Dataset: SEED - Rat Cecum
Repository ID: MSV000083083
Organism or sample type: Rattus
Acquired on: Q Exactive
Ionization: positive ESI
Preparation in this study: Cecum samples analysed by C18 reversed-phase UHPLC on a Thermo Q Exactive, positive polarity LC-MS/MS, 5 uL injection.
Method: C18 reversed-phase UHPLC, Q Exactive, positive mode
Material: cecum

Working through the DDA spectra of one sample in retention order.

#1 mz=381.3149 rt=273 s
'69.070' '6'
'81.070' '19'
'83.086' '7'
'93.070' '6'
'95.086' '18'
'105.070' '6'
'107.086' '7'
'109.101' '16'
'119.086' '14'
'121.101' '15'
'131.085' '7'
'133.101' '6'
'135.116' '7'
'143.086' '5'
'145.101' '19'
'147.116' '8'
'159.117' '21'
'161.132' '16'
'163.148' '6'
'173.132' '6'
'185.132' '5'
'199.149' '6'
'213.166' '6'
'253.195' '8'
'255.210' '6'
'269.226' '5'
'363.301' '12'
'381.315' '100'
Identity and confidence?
The ion is C27H41O+. Class: Steroids and steroid derivatives. May be an in-source fragment. (p = 1.00).
Peaks:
- 381.315: C27H41O+ (precursor)
- 269.226: C20H29+
- 253.195: C19H25+
- 199.149: C15H19+
- 185.132: C14H17+
- 173.132: C13H17+
- 163.148: C12H19+
- 161.132: C12H17+
- 159.117: C12H15+
- 147.116: C11H15+
- 145.101: C11H13+
- 143.086: C11H11+
- 135.116: C10H15+
- 133.101: C10H13+
- 131.085: C10H11+
- 121.101: C9H13+
- 119.086: C9H11+
- 109.101: C8H13+
- 107.086: C8H11+
- 105.070: C8H9+
- 95.086: C7H11+
- 93.070: C7H9+
- 83.086: C6H11+
- 81.070: C6H9+
- 69.070: C5H9+

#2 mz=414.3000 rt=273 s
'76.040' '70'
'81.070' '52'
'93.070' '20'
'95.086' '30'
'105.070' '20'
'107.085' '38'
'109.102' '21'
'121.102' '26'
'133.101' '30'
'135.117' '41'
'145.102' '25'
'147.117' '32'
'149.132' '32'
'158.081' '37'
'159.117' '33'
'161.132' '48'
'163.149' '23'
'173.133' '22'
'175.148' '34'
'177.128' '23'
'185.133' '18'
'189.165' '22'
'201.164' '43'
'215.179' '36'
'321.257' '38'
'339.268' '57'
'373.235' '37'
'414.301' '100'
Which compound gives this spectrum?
C26H43NO5, seen as [M+H-2H2O]+. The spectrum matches Glycoursodeoxycholic acid, CC(CCC(=O)NCC(=O)O)C1CCC2C3C(O)CC4CC(O)CCC4(C)C3CCC12C (MSI level 2). Ambiguous: glycodeoxycholic acid (CC(CCC(=O)NCC(=O)O)C1CCC2C3CCC4CC(O)CCC4(C)C3CC(O)C12C) fits too. Class: Steroids and steroid derivatives.
Peaks:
- 414.301: C26H40NO3+ (precursor)
- 339.268: C24H35O+ loss of C2H5NO2
- 321.257: C24H33+ loss of C2H7NO3
- 215.179: C16H23+
- 201.164: C15H21+
- 189.165: C14H21+
- 185.133: C14H17+
- 177.128: C12H17O+
- 175.148: C13H19+
- 173.133: C13H17+
- 163.149: C12H19+
- 161.132: C12H17+
- 159.117: C12H15+
- 158.081: C7H12NO3+
- 149.132: C11H17+
- 147.117: C11H15+
- 145.102: C11H13+
- 135.117: C10H15+
- 133.101: C10H13+
- 121.102: C9H13+
- 109.102: C8H13+
- 107.085: C8H11+
- 105.070: C8H9+
- 95.086: C7H11+
- 93.070: C7H9+
- 81.070: C6H9+
- 76.040: C2H6NO2+

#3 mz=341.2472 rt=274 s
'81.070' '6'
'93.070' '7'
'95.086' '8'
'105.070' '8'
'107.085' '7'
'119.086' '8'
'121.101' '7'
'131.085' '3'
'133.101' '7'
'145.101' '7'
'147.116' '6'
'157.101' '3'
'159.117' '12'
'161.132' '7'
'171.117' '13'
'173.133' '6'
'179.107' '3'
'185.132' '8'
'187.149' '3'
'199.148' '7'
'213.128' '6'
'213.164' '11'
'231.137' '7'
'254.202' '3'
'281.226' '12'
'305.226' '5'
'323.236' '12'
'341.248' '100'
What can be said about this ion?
Ion C23H33O2+, likely [M+H-2H2O]+ of C23H36O4; structure open. Class: Steroids and steroid derivatives. (p = 0.85).
Peaks:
- 341.248: C23H33O2+ (precursor)
- 323.236: C23H31O+ loss of H2O
- 305.226: C23H29+ loss of 2 H2O
- 281.226: C21H29+ loss of C2H4O2
- 254.202: C19H26+•
- 231.137: C15H19O2+
- 213.164: C16H21+
- 213.128: C15H17O+
- 199.148: C15H19+
- 187.149: C14H19+
- 185.132: C14H17+
- 179.107: C11H15O2+
- 173.133: C13H17+
- 171.117: C13H15+
- 161.132: C12H17+
- 159.117: C12H15+
- 157.101: C12H13+
- 147.116: C11H15+
- 145.101: C11H13+
- 133.101: C10H13+
- 131.085: C10H11+
- 121.101: C9H13+
- 119.086: C9H11+
- 107.085: C8H11+
- 105.070: C8H9+
- 95.086: C7H11+
- 93.070: C7H9+
- 81.070: C6H9+
Candidates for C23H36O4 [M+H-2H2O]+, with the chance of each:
- CC(CC(=O)O)C1CCC2C3C=CC4CC(O)CCC4(C)C3CC(O)C12C, p=8%
- CC(CC(=O)O)C1C=CC2C3C(O)CC4CC(O)CCC4(C)C3CCC12C (in silico), p=3%
- none of these, p=89%

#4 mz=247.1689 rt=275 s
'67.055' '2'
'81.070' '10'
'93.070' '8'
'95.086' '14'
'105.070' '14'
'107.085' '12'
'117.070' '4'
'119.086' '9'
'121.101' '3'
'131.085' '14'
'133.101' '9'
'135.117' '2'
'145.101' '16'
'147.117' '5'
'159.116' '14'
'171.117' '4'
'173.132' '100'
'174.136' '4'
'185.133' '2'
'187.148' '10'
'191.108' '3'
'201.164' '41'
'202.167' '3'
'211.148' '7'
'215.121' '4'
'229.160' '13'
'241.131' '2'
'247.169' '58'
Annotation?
The ion is C16H23O2+. (p = 1.00).
Peaks:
- 247.169: C16H23O2+ (precursor)
- 211.148: C16H19+ loss of 2 H2O
- 201.164: C15H21+ loss of CH2O2
- 187.148: C14H19+ loss of C2H4O2
- 173.132: C13H17+ loss of C3H6O2
- 171.117: C13H15+ loss of C3H8O2
- 159.116: C12H15+ loss of C4H8O2
- 147.117: C11H15+
- 145.101: C11H13+
- 133.101: C10H13+
- 131.085: C10H11+
- 119.086: C9H11+
- 107.085: C8H11+
- 105.070: C8H9+
- 95.086: C7H11+
- 93.070: C7H9+
- 81.070: C6H9+

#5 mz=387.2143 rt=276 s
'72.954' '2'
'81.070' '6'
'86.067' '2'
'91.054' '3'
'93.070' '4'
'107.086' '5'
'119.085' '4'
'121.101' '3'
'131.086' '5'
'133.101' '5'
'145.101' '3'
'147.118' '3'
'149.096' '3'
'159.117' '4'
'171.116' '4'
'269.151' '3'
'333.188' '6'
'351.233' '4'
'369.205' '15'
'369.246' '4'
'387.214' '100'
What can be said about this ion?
Ion C21H32NaO5+, likely [M+Na]+ of C21H32O5; structure open. (p = 0.96).
Peaks:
- 387.214: C21H32NaO5+ (precursor)
- 369.205: C21H30NaO4+ loss of H2O
- 269.151: C16H22NaO2+
- 171.116: C13H15+
- 159.117: C12H15+
- 149.096: C10H13O+
- 145.101: C11H13+
- 133.101: C10H13+
- 131.086: C10H11+
- 121.101: C9H13+
- 119.085: C9H11+
- 107.086: C8H11+
- 93.070: C7H9+
- 91.054: C7H7+
- 81.070: C6H9+
Candidates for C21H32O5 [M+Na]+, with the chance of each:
- Insignin A, CC(=O)C1COC(O)C2(O)C3CC=C4CC(O)CCC4(C)C3CCC12C, p=22%
- Tenacigenin B, CC(=O)C1CCC23OC24CCC2CC(O)CCC2(C)C4C(O)C(O)C13C, p=11%
- Lineolon, CC(=O)C1CCC2(O)C3(O)CC=C4CC(O)CCC4(C)C3CC(O)C12C, p=9%
- CC(=O)C1CCC2C3CC=C4CC(O)C(O)C(O)(O)C4(C)C3CCC12C, p=4%
- Bregenin, CC(=O)C1(O)C(O)CC2(O)C3CC=C4CC(O)CCC4(C)C3CCC21C, p=3%
- none of these, p=51%

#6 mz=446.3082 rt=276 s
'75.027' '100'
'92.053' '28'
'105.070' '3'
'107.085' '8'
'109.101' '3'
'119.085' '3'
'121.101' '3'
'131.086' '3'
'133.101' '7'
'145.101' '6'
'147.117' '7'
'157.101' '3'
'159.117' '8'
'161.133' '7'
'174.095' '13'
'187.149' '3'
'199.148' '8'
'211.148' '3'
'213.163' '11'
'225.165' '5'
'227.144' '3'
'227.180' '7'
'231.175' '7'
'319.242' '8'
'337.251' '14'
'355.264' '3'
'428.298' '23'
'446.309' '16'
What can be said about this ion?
Ion formula probably C27H44NO2S+. (p = 0.72).
Peaks:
- 446.309: C27H44NO2S+ (precursor)
- 428.298: C27H42NOS+ loss of H2O
- 319.242: C24H31+
- 231.175: C16H23O+
- 227.180: C17H23+
- 225.165: C17H21+
- 213.163: C16H21+
- 199.148: C15H19+
- 174.095: C8H16NOS+
- 161.133: C12H17+
- 159.117: C12H15+
- 147.117: C11H15+
- 145.101: C11H13+
- 133.101: C10H13+
- 107.085: C8H11+
- 92.053: C3H10NS+
- 75.027: C3H7S+
Candidates, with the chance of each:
- CSCCNC(=O)CCC(C)C1CCC2C3C(O)C(O)C4CC(O)CCC4(C)C3CCC12C as [M+H-2H2O]+, p=17%
- CSCCNC(=O)CCC(C)C1CCC2C3C(O)CC4CC(=O)CCC4(C)C3CCC12C as [M+H-H2O]+ (in silico), p=6%
- none of these, p=77%

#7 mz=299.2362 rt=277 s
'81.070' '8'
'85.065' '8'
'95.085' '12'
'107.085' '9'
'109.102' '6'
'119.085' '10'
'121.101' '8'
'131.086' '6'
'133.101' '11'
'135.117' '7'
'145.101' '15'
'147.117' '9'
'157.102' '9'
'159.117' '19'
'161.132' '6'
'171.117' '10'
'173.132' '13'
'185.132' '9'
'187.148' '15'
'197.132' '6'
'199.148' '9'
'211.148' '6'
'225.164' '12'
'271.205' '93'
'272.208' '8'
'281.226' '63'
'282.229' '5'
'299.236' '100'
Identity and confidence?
The ion is C21H31O+. Class: Steroids and steroid derivatives. (p = 1.00).
Peaks:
- 299.236: C21H31O+ (precursor)
- 281.226: C21H29+ loss of H2O
- 271.205: C19H27O+ loss of C2H4
- 225.164: C17H21+ loss of C4H10O
- 211.148: C16H19+ loss of C5H12O
- 199.148: C15H19+
- 197.132: C15H17+
- 187.148: C14H19+
- 185.132: C14H17+
- 173.132: C13H17+
- 171.117: C13H15+
- 161.132: C12H17+
- 159.117: C12H15+
- 157.102: C12H13+
- 147.117: C11H15+
- 145.101: C11H13+
- 135.117: C10H15+
- 133.101: C10H13+
- 131.086: C10H11+
- 121.101: C9H13+
- 119.085: C9H11+
- 109.102: C8H13+
- 107.085: C8H11+
- 95.085: C7H11+
- 85.065: C5H9O+
- 81.070: C6H9+

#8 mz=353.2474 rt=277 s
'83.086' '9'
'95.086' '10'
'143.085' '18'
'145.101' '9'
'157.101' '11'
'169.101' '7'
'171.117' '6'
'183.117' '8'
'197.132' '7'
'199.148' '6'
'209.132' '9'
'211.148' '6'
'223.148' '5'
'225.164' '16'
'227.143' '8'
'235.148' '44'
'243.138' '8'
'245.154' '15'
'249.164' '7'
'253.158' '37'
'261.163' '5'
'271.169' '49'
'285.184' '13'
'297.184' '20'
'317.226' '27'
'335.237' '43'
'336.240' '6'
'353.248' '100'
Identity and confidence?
The ion is C24H33O2+. Class: Steroids and steroid derivatives. (p = 0.99).
Peaks:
- 353.248: C24H33O2+ (precursor)
- 335.237: C24H31O+ loss of H2O
- 317.226: C24H29+ loss of 2 H2O
- 297.184: C20H25O2+ loss of C4H8
- 285.184: C19H25O2+ loss of C5H8
- 271.169: C18H23O2+ loss of C6H10
- 253.158: C18H21O+
- 249.164: C19H21+
- 245.154: C16H21O2+
- 243.138: C16H19O2+
- 235.148: C18H19+
- 227.143: C16H19O+
- 225.164: C17H21+
- 223.148: C17H19+
- 211.148: C16H19+
- 209.132: C16H17+
- 199.148: C15H19+
- 197.132: C15H17+
- 183.117: C14H15+
- 171.117: C13H15+
- 169.101: C13H13+
- 157.101: C12H13+
- 145.101: C11H13+
- 143.085: C11H11+
- 95.086: C7H11+
- 83.086: C6H11+

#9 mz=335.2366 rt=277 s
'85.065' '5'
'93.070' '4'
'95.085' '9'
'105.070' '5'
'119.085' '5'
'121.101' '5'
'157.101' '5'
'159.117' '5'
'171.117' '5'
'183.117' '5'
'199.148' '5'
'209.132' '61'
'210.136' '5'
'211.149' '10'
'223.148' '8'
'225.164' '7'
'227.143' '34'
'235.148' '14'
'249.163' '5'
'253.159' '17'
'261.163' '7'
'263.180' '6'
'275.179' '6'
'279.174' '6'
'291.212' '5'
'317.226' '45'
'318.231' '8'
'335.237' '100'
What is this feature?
Ion formula probably C24H31O+. (p = 0.85).
Peaks:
- 335.237: C24H31O+ (precursor)
- 317.226: C24H29+ loss of H2O
- 291.212: C22H27+ loss of C2H4O
- 279.174: C20H23O+ loss of C4H8
- 275.179: C21H23+ loss of C3H8O
- 263.180: C20H23+ loss of C4H8O
- 261.163: C20H21+ loss of C4H10O
- 253.159: C18H21O+ loss of C6H10
- 249.163: C19H21+ loss of C5H10O
- 235.148: C18H19+
- 227.143: C16H19O+
- 225.164: C17H21+
- 223.148: C17H19+
- 211.149: C16H19+
- 209.132: C16H17+
- 199.148: C15H19+
- 183.117: C14H15+
- 171.117: C13H15+
- 159.117: C12H15+
- 157.101: C12H13+
- 121.101: C9H13+
- 119.085: C9H11+
- 105.070: C8H9+
- 95.085: C7H11+
- 93.070: C7H9+
- 85.065: C5H9O+

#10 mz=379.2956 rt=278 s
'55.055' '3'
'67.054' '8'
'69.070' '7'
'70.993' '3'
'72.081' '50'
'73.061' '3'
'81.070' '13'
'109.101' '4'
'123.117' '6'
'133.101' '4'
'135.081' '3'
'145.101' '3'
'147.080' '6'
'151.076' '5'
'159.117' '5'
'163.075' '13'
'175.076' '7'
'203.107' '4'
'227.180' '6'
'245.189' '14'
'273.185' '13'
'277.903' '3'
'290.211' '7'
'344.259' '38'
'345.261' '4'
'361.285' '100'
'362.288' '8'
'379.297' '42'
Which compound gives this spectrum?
Ion C22H39N2O3+, likely [M+H]+ of C22H38N2O3; structure open. (p = 0.90).
Peaks:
- 379.297: C22H39N2O3+ (precursor)
- 361.285: C22H37N2O2+ loss of H2O
- 344.259: C22H34NO2+ loss of H2O + NH3
- 290.211: C18H28NO2+ loss of C4H11NO
- 245.189: C17H25O+
- 203.107: C13H15O2+
- 175.076: C11H11O2+
- 163.075: C10H11O2+
- 159.117: C12H15+
- 151.076: C9H11O2+
- 147.080: C10H11O+
- 123.117: C9H15+
- 109.101: C8H13+
- 81.070: C6H9+
- 72.081: C4H10N+
- 69.070: C5H9+
- 67.054: C5H7+

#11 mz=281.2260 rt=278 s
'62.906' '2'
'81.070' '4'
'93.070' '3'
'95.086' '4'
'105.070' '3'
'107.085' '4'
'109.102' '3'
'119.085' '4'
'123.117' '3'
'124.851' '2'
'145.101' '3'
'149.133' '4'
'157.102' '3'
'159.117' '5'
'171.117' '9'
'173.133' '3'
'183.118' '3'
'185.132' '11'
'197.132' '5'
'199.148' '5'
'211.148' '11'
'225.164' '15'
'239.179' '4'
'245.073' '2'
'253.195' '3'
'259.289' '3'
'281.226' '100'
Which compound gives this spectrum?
The ion is C21H29+. (p = 1.00).
Peaks:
- 281.226: C21H29+ (precursor)
- 253.195: C19H25+ loss of C2H4
- 239.179: C18H23+ loss of C3H6
- 225.164: C17H21+ loss of C4H8
- 211.148: C16H19+ loss of C5H10
- 199.148: C15H19+ loss of C6H10
- 197.132: C15H17+ loss of C6H12
- 185.132: C14H17+ loss of C7H12
- 173.133: C13H17+
- 171.117: C13H15+
- 159.117: C12H15+
- 157.102: C12H13+
- 149.133: C11H17+
- 145.101: C11H13+
- 123.117: C9H15+
- 119.085: C9H11+
- 109.102: C8H13+
- 107.085: C8H11+
- 105.070: C8H9+
- 95.086: C7H11+
- 93.070: C7H9+
- 81.070: C6H9+

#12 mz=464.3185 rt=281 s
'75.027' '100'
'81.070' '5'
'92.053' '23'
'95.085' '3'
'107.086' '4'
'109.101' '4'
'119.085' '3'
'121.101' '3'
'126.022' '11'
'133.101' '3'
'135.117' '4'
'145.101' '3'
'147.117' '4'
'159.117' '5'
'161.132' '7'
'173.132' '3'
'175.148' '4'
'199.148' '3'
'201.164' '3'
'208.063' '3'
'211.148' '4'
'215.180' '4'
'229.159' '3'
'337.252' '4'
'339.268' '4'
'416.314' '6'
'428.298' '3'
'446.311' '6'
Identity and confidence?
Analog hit: a known compound | CSCCNC1CCC2(C)C(C1)CC(O)C1C2CC(O)C2(C)C(C(C)CCC(=O)O)CCC12 | [M+H]+ | delta -18.0106 | -H2O. (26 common, 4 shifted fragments) That gives C27H46NO3S+. Likely change: water lost: an anhydro form, or an in-source dehydration ion of the same compound. The scaffold is a hypothesis.
Peaks:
- 428.298: C27H42NOS+ loss of 2 H2O
- 337.252: C24H33O+
- 211.148: C16H19+
- 201.164: C15H21+
- 199.148: C15H19+
- 173.132: C13H17+
- 161.132: C12H17+
- 159.117: C12H15+
- 147.117: C11H15+
- 145.101: C11H13+
- 135.117: C10H15+
- 133.101: C10H13+
- 121.101: C9H13+
- 119.085: C9H11+
- 109.101: C8H13+
- 107.086: C8H11+
- 95.085: C7H11+
- 92.053: C3H10NS+
- 81.070: C6H9+
- 75.027: C3H7S+

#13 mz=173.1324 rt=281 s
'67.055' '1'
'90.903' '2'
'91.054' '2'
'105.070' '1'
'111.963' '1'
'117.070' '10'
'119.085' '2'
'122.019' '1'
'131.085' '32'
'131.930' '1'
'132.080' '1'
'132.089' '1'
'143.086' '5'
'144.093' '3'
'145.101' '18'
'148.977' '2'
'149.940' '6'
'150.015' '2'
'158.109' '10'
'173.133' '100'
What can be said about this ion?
The ion is C13H17+. (p = 1.00).
Peaks:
- 173.133: C13H17+ (precursor)
- 158.109: C12H14+•
- 145.101: C11H13+ loss of C2H4
- 143.086: C11H11+ loss of C2H6
- 131.085: C10H11+ loss of C3H6
- 119.085: C9H11+ loss of C4H6
- 117.070: C9H9+ loss of C4H8
- 91.054: C7H7+ loss of C6H10

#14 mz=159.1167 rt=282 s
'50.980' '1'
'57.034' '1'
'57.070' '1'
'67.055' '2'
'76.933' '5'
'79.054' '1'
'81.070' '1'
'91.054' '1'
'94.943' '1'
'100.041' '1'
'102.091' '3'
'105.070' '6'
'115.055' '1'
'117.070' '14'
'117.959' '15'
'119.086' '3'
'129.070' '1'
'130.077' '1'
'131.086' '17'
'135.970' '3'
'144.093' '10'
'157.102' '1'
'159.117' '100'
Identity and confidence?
The ion is C12H15+. (p = 1.00).
Peaks:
- 159.117: C12H15+ (precursor)
- 144.093: C11H12+•
- 131.086: C10H11+ loss of C2H4
- 129.070: C10H9+ loss of C2H6
- 119.086: C9H11+ loss of C3H4
- 117.070: C9H9+ loss of C3H6
- 115.055: C9H7+ loss of C3H8
- 105.070: C8H9+ loss of C4H6
- 91.054: C7H7+ loss of C5H8
- 81.070: C6H9+ loss of C6H6
- 79.054: C6H7+ loss of C6H8
- 67.055: C5H7+ loss of C7H8

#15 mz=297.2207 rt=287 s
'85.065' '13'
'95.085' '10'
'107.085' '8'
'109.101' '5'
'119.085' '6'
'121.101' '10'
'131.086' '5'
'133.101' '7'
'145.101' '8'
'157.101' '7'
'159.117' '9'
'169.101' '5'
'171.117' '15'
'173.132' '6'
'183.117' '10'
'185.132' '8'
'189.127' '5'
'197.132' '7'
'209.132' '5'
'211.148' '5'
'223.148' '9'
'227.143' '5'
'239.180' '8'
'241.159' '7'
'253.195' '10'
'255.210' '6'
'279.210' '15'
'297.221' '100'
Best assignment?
The ion is C21H29O+. Class: Steroids and steroid derivatives. (p = 0.96).
Peaks:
- 297.221: C21H29O+ (precursor)
- 279.210: C21H27+ loss of H2O
- 255.210: C19H27+ loss of C2H2O
- 253.195: C19H25+ loss of C2H4O
- 241.159: C17H21O+ loss of C4H8
- 239.180: C18H23+ loss of C3H6O
- 227.143: C16H19O+ loss of C5H10
- 223.148: C17H19+ loss of C4H10O
- 211.148: C16H19+ loss of C5H10O
- 209.132: C16H17+ loss of C5H12O
- 197.132: C15H17+
- 189.127: C13H17O+
- 185.132: C14H17+
- 183.117: C14H15+
- 173.132: C13H17+
- 171.117: C13H15+
- 169.101: C13H13+
- 159.117: C12H15+
- 157.101: C12H13+
- 145.101: C11H13+
- 133.101: C10H13+
- 131.086: C10H11+
- 121.101: C9H13+
- 119.085: C9H11+
- 109.101: C8H13+
- 107.085: C8H11+
- 95.085: C7H11+
- 85.065: C5H9O+

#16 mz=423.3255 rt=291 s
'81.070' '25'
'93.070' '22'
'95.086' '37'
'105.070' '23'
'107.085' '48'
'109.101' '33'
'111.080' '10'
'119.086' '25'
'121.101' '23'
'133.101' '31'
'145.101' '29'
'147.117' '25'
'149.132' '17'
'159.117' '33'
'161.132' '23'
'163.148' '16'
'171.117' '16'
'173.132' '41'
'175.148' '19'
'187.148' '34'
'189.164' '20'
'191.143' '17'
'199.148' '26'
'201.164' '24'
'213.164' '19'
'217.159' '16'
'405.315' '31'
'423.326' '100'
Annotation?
The ion is C29H43O2+. (p = 1.00).
Peaks:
- 423.326: C29H43O2+ (precursor)
- 405.315: C29H41O+ loss of H2O
- 217.159: C15H21O+
- 213.164: C16H21+
- 201.164: C15H21+
- 199.148: C15H19+
- 191.143: C13H19O+
- 189.164: C14H21+
- 187.148: C14H19+
- 175.148: C13H19+
- 173.132: C13H17+
- 171.117: C13H15+
- 163.148: C12H19+
- 161.132: C12H17+
- 159.117: C12H15+
- 149.132: C11H17+
- 147.117: C11H15+
- 145.101: C11H13+
- 133.101: C10H13+
- 121.101: C9H13+
- 119.086: C9H11+
- 111.080: C7H11O+
- 109.101: C8H13+
- 107.085: C8H11+
- 105.070: C8H9+
- 95.086: C7H11+
- 93.070: C7H9+
- 81.070: C6H9+

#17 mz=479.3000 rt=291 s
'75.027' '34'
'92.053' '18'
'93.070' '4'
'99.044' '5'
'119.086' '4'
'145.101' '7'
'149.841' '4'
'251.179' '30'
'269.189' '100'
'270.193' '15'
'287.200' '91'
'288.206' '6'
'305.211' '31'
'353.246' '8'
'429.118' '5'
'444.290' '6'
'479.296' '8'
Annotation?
Ion C27H43O7+, likely [M+H]+ of C27H42O7; structure open. Class: Steroids and steroid derivatives. (p = 0.96).
Peaks:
- 479.296: C27H43O7+ (precursor)
- 353.246: C24H33O2+
- 305.211: C19H29O3+
- 287.200: C19H27O2+
- 269.189: C19H25O+
- 251.179: C19H23+
- 145.101: C11H13+
- 119.086: C9H11+
- 99.044: C5H7O2+
- 93.070: C7H9+

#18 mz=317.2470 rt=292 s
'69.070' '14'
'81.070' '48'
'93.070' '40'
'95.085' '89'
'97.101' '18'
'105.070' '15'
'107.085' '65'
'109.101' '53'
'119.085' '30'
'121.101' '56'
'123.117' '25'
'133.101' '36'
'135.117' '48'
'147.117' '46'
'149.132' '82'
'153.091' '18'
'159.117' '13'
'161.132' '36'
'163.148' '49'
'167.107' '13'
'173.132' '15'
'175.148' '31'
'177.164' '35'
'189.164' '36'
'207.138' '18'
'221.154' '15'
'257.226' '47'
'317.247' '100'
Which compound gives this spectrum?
The ion is C21H33O2+. (p = 1.00).
Peaks:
- 317.247: C21H33O2+ (precursor)
- 257.226: C19H29+ loss of C2H4O2
- 221.154: C14H21O2+ loss of C7H12
- 207.138: C13H19O2+
- 189.164: C14H21+
- 177.164: C13H21+
- 175.148: C13H19+
- 173.132: C13H17+
- 167.107: C10H15O2+
- 163.148: C12H19+
- 161.132: C12H17+
- 159.117: C12H15+
- 153.091: C9H13O2+
- 149.132: C11H17+
- 147.117: C11H15+
- 135.117: C10H15+
- 133.101: C10H13+
- 123.117: C9H15+
- 121.101: C9H13+
- 119.085: C9H11+
- 109.101: C8H13+
- 107.085: C8H11+
- 105.070: C8H9+
- 97.101: C7H13+
- 95.085: C7H11+
- 93.070: C7H9+
- 81.070: C6H9+
- 69.070: C5H9+

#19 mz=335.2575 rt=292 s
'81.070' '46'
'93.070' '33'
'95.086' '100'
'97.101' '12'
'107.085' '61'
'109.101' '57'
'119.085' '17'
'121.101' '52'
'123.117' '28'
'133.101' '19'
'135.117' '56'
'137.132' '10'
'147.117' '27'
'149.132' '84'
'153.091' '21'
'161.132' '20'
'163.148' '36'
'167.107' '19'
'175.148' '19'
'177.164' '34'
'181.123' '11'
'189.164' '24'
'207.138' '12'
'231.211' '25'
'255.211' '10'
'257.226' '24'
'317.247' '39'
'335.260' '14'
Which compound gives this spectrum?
The ion is C21H35O3+. (p = 1.00).
Peaks:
- 335.260: C21H35O3+ (precursor)
- 317.247: C21H33O2+ loss of H2O
- 257.226: C19H29+ loss of C2H6O3
- 255.211: C19H27+ loss of C2H8O3
- 231.211: C17H27+
- 207.138: C13H19O2+
- 189.164: C14H21+
- 181.123: C11H17O2+
- 177.164: C13H21+
- 175.148: C13H19+
- 167.107: C10H15O2+
- 163.148: C12H19+
- 161.132: C12H17+
- 153.091: C9H13O2+
- 149.132: C11H17+
- 147.117: C11H15+
- 137.132: C10H17+
- 135.117: C10H15+
- 133.101: C10H13+
- 123.117: C9H15+
- 121.101: C9H13+
- 119.085: C9H11+
- 109.101: C8H13+
- 107.085: C8H11+
- 97.101: C7H13+
- 95.086: C7H11+
- 93.070: C7H9+
- 81.070: C6H9+

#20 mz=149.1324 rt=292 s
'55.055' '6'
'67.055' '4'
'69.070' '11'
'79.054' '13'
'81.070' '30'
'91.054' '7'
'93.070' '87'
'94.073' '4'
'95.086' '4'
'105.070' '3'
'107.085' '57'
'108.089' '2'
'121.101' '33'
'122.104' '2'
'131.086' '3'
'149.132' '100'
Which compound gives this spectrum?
The ion is C11H17+. (p = 1.00).
Peaks:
- 149.132: C11H17+ (precursor)
- 121.101: C9H13+ loss of C2H4
- 107.085: C8H11+ loss of C3H6
- 95.086: C7H11+ loss of C4H6
- 93.070: C7H9+ loss of C4H8
- 91.054: C7H7+ loss of C4H10
- 81.070: C6H9+ loss of C5H8
- 79.054: C6H7+ loss of C5H10
- 69.070: C5H9+ loss of C6H8
- 67.055: C5H7+ loss of C6H10
- 55.055: C4H7+ loss of C7H10

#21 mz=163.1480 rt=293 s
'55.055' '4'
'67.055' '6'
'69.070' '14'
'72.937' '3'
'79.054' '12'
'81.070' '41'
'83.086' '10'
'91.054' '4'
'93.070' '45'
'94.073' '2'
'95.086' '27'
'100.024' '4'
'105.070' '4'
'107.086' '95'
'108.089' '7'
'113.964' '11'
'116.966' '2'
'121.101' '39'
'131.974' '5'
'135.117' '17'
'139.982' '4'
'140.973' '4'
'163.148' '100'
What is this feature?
The ion is C12H19+. (p = 0.99).
Peaks:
- 163.148: C12H19+ (precursor)
- 135.117: C10H15+ loss of C2H4
- 121.101: C9H13+ loss of C3H6
- 107.086: C8H11+ loss of C4H8
- 105.070: C8H9+ loss of C4H10
- 95.086: C7H11+ loss of C5H8
- 93.070: C7H9+ loss of C5H10
- 91.054: C7H7+ loss of C5H12
- 83.086: C6H11+ loss of C6H8
- 81.070: C6H9+ loss of C6H10
- 79.054: C6H7+ loss of C6H12
- 69.070: C5H9+ loss of C7H10
- 67.055: C5H7+ loss of C7H12

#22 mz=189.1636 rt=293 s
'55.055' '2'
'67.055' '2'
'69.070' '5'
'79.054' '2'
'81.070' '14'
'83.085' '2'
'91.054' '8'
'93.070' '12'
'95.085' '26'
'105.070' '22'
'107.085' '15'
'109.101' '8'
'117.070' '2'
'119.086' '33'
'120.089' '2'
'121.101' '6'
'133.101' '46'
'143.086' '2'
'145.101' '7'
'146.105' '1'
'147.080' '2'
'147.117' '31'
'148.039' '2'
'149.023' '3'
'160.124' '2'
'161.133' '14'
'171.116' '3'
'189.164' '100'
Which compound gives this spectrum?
The ion is C14H21+. (p = 1.00).
Peaks:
- 189.164: C14H21+ (precursor)
- 161.133: C12H17+ loss of C2H4
- 147.117: C11H15+ loss of C3H6
- 145.101: C11H13+ loss of C3H8
- 133.101: C10H13+ loss of C4H8
- 121.101: C9H13+ loss of C5H8
- 119.086: C9H11+ loss of C5H10
- 109.101: C8H13+ loss of C6H8
- 107.085: C8H11+ loss of C6H10
- 105.070: C8H9+ loss of C6H12
- 95.085: C7H11+ loss of C7H10
- 93.070: C7H9+ loss of C7H12
- 91.054: C7H7+ loss of C7H14
- 83.085: C6H11+
- 81.070: C6H9+
- 69.070: C5H9+
